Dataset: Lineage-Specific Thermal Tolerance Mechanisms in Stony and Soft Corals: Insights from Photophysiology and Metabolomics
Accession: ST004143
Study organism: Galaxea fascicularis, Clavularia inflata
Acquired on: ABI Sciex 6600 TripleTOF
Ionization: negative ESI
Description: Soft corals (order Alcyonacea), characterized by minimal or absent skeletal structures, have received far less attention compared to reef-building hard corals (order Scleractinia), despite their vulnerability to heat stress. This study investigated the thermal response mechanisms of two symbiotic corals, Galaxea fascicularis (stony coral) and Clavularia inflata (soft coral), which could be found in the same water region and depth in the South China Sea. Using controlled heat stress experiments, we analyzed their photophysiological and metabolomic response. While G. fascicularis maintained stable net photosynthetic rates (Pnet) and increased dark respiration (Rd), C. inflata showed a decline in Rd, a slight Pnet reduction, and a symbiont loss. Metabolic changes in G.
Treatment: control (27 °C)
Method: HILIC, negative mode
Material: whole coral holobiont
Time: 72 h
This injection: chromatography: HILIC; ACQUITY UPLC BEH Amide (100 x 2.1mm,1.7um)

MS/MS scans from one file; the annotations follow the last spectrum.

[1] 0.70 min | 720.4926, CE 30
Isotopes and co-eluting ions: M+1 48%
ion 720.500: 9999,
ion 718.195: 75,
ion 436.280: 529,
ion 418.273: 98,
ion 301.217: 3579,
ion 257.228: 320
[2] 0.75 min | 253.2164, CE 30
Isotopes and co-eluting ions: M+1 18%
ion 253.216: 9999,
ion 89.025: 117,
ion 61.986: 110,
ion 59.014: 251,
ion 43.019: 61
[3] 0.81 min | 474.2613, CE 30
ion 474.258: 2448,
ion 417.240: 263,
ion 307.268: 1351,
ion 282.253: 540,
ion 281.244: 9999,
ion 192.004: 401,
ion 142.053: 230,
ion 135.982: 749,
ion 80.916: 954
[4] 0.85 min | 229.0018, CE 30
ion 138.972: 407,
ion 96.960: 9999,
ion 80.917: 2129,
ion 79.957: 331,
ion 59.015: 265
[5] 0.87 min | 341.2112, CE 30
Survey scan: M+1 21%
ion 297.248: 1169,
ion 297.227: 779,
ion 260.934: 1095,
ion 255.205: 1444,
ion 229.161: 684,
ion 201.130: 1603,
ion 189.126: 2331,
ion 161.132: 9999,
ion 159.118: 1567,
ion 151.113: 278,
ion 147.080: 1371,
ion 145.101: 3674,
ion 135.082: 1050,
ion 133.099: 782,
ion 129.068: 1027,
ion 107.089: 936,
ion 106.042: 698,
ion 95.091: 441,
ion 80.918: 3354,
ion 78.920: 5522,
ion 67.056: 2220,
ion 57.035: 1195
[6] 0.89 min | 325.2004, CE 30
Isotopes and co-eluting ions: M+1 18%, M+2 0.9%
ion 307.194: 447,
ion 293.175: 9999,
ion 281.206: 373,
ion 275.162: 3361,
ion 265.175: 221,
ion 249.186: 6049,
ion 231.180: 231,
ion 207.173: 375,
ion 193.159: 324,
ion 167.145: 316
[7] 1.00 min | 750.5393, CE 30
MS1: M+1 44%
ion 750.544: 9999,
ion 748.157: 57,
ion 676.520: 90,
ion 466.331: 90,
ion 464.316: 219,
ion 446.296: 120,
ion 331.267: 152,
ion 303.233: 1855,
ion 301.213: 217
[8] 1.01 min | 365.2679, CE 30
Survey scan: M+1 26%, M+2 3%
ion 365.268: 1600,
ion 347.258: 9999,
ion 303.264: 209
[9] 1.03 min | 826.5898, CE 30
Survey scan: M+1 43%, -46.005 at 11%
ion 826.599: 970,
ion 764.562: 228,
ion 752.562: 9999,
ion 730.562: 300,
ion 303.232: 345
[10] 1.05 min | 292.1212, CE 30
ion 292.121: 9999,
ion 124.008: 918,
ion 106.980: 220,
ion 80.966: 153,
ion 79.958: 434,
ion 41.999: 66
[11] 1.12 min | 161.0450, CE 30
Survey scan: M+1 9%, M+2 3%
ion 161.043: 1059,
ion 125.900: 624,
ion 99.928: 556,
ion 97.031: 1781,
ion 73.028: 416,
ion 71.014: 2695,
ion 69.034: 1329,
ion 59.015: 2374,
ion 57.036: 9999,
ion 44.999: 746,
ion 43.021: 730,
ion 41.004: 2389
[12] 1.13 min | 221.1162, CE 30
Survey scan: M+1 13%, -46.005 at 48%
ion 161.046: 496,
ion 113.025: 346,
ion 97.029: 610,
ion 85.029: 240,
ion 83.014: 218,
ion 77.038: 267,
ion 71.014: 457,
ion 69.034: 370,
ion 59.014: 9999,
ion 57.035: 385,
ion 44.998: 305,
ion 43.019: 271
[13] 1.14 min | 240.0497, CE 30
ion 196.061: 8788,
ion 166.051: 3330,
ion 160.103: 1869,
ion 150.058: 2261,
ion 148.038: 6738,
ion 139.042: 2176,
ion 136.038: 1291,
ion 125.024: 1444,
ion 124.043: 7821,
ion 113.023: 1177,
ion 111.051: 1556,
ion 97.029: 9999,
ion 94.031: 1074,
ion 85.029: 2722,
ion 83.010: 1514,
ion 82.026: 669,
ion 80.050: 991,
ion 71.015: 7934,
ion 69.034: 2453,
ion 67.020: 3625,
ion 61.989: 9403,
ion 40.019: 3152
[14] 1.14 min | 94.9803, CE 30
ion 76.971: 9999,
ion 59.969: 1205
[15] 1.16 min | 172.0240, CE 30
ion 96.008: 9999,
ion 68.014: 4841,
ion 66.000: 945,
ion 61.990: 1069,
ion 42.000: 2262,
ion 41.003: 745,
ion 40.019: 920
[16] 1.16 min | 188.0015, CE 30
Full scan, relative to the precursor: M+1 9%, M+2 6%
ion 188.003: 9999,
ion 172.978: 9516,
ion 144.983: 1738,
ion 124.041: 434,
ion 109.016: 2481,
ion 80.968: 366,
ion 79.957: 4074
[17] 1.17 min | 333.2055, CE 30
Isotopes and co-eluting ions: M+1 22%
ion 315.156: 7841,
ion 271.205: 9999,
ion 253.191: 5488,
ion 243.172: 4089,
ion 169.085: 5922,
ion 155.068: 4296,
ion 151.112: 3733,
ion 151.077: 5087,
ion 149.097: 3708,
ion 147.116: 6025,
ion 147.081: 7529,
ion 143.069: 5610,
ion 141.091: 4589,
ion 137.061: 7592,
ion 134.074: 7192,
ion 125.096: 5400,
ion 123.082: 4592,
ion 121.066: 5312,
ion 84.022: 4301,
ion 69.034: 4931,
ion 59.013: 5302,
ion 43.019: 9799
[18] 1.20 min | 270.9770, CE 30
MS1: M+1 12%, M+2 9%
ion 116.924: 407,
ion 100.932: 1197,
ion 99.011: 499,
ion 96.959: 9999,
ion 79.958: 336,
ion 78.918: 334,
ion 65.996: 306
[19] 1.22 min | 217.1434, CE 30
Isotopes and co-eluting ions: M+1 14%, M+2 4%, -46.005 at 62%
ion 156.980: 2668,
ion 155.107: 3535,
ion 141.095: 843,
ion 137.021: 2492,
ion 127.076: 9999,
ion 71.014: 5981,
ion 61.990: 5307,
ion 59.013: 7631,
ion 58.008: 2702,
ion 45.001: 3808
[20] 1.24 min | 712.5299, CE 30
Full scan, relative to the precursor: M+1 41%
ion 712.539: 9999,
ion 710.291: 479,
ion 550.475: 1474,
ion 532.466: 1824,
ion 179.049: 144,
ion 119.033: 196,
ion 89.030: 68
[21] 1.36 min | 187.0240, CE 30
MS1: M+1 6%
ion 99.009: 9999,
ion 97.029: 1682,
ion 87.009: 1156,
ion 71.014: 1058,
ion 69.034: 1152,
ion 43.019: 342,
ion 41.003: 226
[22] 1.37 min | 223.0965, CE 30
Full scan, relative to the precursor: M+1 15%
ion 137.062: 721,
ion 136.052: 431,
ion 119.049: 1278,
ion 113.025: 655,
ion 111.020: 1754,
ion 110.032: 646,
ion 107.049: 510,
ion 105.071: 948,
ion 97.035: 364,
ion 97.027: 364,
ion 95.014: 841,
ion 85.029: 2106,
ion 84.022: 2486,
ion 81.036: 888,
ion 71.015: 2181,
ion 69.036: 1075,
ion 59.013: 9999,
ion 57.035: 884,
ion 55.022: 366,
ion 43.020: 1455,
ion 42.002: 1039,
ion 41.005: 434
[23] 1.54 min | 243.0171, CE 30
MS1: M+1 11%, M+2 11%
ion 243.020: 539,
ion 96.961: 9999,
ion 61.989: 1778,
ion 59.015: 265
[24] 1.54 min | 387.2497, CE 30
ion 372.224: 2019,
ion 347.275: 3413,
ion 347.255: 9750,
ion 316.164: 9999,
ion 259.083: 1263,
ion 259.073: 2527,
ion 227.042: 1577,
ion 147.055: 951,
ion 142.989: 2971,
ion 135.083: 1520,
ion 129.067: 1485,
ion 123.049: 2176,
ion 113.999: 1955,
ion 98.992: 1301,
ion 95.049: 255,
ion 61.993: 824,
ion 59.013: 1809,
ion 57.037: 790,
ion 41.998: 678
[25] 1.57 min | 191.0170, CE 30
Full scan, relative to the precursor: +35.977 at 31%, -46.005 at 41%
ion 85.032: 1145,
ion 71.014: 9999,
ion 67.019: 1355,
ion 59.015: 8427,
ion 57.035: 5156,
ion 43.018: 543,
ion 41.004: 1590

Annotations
1 (720.4926): [M-H]- of PE O-36:6, C41H72NO7P; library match, given at the level the spectrum supports. Sum composition; the individual chains are not resolved. (ether phosphatidylethanolamine).
Assigned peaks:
- 257.228: C19H29-
- 301.217: C20H29O2-
- 418.273: C21H41NO5P-
- 436.280: C21H43NO6P-
- 720.500: C41H71NO7P- precursor
2 (253.2164): The ion is C16H29O2-.
Assigned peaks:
- 43.019: C2H3O-
- 59.014: C2H3O2-
- 253.216: C16H29O2- precursor
3 (474.2613): Unassigned.
4 (229.0018): C5H9O8S-; most likely C5H10O8S as [M-H]-. No structure assigned. (p = 0.98).
Chance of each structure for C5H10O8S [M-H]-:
- O=S(=O)(O)OCC1OC(O)C(O)C1O 0.29
- O=C(CO)C(O)C(O)COS(=O)(=O)O (in silico) 0.08
- O=S(=O)(O)OC1OC(CO)C(O)C1O 0.04
- something else 0.59
Assigned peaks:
- 96.960: HO4S-
5 (341.2112): The ion is C22H29O3-.
Assigned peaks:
- 57.035: C3H5O-
- 67.056: C5H7-
- 135.082: C9H11O-
- 145.101: C11H13-
- 159.118: C12H15-
- 161.132: C12H17-
- 229.161: C16H21O-
6 (325.2004): C18H29O5-; most likely C18H30O5 as [M-H]-. No structure assigned.
Chance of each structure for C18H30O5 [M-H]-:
- 11-(2-methoxy-3,4-dimethyl-5-oxofuran-2-yl)undecanoic acid, COC1(CCCCCCCCCCC(=O)O)OC(=O)C(C)=C1C 0.19
- COC(=O)CCCCCCCCCCC1(O)OC(=O)C(C)=C1C 0.05
- CCC=C(C)C=CCCCC1(OC)CC(C)C(CC(=O)O)OO1 0.03
- something else 0.73
Assigned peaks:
- 249.186: C16H25O2-
- 293.175: C17H25O4-
7 (750.5393): [M-H]- of PE O-38:5, C43H78NO7P. (p = 0.90).
Assigned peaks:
- 303.233: C20H31O2-
- 464.316: C23H47NO6P-
- 466.331: C23H49NO6P-
- 750.544: C43H77NO7P- precursor
8 (365.2679): C22H37O4-; most likely C22H38O4 as [M-H]-. No structure assigned. Likely class: Fatty Acyls.
Assigned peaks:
- 347.258: C22H35O3-
- 365.268: C22H37O4- precursor
9 (826.5898): The ion is C46H85NO9P-. Likely class: Glycerophospholipids. (p = 0.98).
Assigned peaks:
- 752.562: C43H79NO7P-
- 826.599: C46H85NO9P- precursor
10 (292.1212): C12H22NO5S-; most likely C12H23NO5S as [M-H]-. No structure assigned. Likely class: Fatty Acyls.
Assigned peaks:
- 41.999: CNO-
- 106.980: C2H3O3S-
- 124.008: C2H6NO3S-
- 292.121: C12H22NO5S- precursor
11 (161.0450): C6H9O5-; most likely C6H10O5 as [M-H]-. No structure assigned. (p = 0.89).
Chance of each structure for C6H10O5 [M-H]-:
- 5,6-dihydroxy-2-oxohexanoic acid, O=C(O)C(=O)CCC(O)CO 0.07
- 1,6-anhydro-b-glucose, OC1C2COC(O2)C(O)C1O 0.04
- 3-hydroxy-5-(hydroxymethyl)oxolane-3-carboxylic acid, O=C(O)C1(O)COC(CO)C1 0.03
- something else 0.86
Assigned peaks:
- 41.004: C2HO-
- 44.999: CHO2-
- 57.036: C3H5O-
- 59.015: C2H3O2-
- 69.034: C4H5O-
- 71.014: C3H3O2-
- 73.028: C3H5O2-
12 (221.1162): The ion is C13H17O3-. (p = 1.00).
Assigned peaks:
- 59.014: C2H3O2-
- 71.014: C3H3O2-
- 97.029: C5H5O2-
13 (240.0497): The ion is C10H10NO6-. (p = 0.93).
Assigned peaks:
- 40.019: C2H2N-
- 67.020: C4H3O-
- 69.034: C4H5O-
- 80.050: C5H6N-
- 85.029: C4H5O2-
- 97.029: C5H5O2-
- 125.024: C6H5O3-
- 166.051: C8H8NO3-
- 196.061: C9H10NO4-
14 (94.9803): The ion is CH3O3S-.
Chance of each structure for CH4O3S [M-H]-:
- Methanesulfonic acid, CS(=O)(=O)O 0.06
- hydroxymethanesulfinic acid, O=S(O)CO 0.04
- sulfanylmethanetriol, OC(O)(O)S 0.03
- something else 0.87
Assigned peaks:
- 76.971: CHO2S-
15 (172.0240): The ion is C6H6NO5-.
Assigned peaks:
- 40.019: C2H2N-
- 41.003: C2HO-
- 42.000: CNO-
- 68.014: C3H2NO-
- 96.008: C4H2NO2-
16 (188.0015): The ion is C6H6NO4S-.
Assigned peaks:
- 109.016: C5H3NO2-•
- 124.041: C6H6NO2-
- 144.983: C4H3NO3S-•
- 172.978: C5H3NO4S-•
- 188.003: C6H6NO4S- precursor
17 (333.2055): C20H29O4-; most likely C20H30O4 as [M-H]-. No structure assigned. (p = 0.99).
Assigned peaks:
- 43.019: C2H3O-
- 59.013: C2H3O2-
- 69.034: C4H5O-
- 121.066: C8H9O-
- 123.082: C8H11O-
- 125.096: C8H13O-
- 134.074: C9H10O-•
- 137.061: C8H9O2-
- 141.091: C8H13O2-
- 147.081: C10H11O-
- 149.097: C10H13O-
- 151.077: C9H11O2-
- 151.112: C10H15O-
- 271.205: C19H27O-
18 (270.9770): Not annotated.
19 (217.1434): The ion is C11H21O4-. (p = 0.93).
Assigned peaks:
- 59.013: C2H3O2-
- 71.014: C3H3O2-
- 127.076: C7H11O2-
- 155.107: C9H15O2-
20 (712.5299): C40H74NO9-; most likely C40H75NO9 as [M-H]-. No structure assigned. Likely class: Sphingolipids. (p = 0.95).
Assigned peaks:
- 179.049: C13H7O-
- 532.466: C38H60O-•
- 550.475: C38H62O2-•
- 712.539: C40H74NO9- precursor
21 (187.0240): C7H7O6-; most likely C7H8O6 as [M-H]-. No structure assigned. (p = 0.98).
Chance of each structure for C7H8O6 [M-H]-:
- 2,4-dioxoheptanedioic acid, O=C(O)CCC(=O)CC(=O)C(=O)O (in silico) 0.12
- 2,4-dihydroxy-6-methylidene-5-oxooxane-2-carboxylic acid, C=C1OC(O)(C(=O)O)CC(O)C1=O 0.04
- something else 0.84
Assigned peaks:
- 69.034: C4H5O-
- 71.014: C3H3O2-
- 87.009: C3H3O3-
- 97.029: C5H5O2-
- 99.009: C4H3O3-
22 (223.0965): C12H15O4-; most likely C12H16O4 as [M-H]-. No structure assigned.
Chance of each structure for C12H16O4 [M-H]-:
- Alongside, CC1CC=CC(=O)CC=CC(O)CC(=O)O1 0.09
- something else 0.91
Assigned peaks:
- 43.020: C2H3O-
- 57.035: C3H5O-
- 59.013: C2H3O2-
- 71.015: C3H3O2-
- 85.029: C4H5O2-
- 95.014: C5H3O2-
- 105.071: C8H9-
- 113.025: C5H5O3-
- 137.062: C8H9O2-
23 (243.0171): The ion is C6H11O8S-.
Assigned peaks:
- 96.961: HO4S-
- 243.020: C6H11O8S- precursor
24 (387.2497): C22H36NaO4-; most likely C22H38O4 as [M+Na-2H]-. No structure assigned. This ion alone may not settle the call.
Assigned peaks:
- 59.013: C2H3O2-
- 135.083: C9H11O-
- 316.164: C17H25NaO4-•
25 (191.0170): Formula only (level 4): ion C10H7O2S-; adduct uncertain.
Assigned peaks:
- 43.018: C2H3O-
- 59.015: C2H3O2-
- 67.019: C4H3O-
- 71.014: C3H3O2-
